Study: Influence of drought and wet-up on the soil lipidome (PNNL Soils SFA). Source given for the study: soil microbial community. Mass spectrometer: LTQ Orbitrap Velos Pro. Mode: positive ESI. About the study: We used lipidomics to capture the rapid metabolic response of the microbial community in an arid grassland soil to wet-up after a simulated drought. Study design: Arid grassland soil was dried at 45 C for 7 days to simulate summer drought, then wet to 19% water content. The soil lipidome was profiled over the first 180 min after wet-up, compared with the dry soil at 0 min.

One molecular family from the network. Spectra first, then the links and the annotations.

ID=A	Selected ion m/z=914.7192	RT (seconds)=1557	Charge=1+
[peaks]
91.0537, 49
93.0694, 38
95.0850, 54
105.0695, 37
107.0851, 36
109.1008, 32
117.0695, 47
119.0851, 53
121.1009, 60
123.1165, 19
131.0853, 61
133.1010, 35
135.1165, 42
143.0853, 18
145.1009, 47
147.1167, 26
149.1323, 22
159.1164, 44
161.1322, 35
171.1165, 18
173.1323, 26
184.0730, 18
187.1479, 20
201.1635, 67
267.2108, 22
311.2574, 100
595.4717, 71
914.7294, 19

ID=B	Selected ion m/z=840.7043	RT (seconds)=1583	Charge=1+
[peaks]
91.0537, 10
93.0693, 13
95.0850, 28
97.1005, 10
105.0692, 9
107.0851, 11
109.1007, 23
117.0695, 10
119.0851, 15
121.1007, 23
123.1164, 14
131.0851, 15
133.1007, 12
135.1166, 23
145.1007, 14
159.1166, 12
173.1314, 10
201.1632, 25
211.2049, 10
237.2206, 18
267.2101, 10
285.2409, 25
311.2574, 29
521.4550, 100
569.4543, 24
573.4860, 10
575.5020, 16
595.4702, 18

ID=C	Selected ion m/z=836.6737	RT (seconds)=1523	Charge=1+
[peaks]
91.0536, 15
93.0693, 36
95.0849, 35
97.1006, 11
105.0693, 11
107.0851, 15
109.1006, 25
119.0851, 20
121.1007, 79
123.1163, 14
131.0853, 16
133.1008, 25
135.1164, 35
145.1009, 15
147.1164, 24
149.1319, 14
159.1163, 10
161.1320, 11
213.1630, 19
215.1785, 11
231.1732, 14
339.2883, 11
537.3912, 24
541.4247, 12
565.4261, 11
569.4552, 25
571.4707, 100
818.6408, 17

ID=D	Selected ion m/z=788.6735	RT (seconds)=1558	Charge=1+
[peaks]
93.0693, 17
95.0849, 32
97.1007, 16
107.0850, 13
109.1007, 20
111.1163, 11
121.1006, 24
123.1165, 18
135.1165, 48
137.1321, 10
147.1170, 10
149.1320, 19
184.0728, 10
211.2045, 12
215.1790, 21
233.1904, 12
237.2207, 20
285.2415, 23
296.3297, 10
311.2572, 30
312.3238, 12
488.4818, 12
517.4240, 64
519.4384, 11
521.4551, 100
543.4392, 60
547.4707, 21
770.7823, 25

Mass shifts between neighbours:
A - B: 74.0150 (+C6H2)
B - D: 52.0308 (+C4H4)
B - C: 4.0306 (+H4)

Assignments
A: Likely formula C59H92O6 ([M+NH4]+, ion C59H96NO6+). (p = 0.99)
B: triacylglycerol; TG 50:6; C53H90O6; [M+NH4]+.
D: Lipid: TG 46:4 (C49H86O6, [M+NH4]+). Only the total of carbons and double bonds is known.
C: Level 3: TG 50:8 | C53H86O6 | [M+NH4]+.
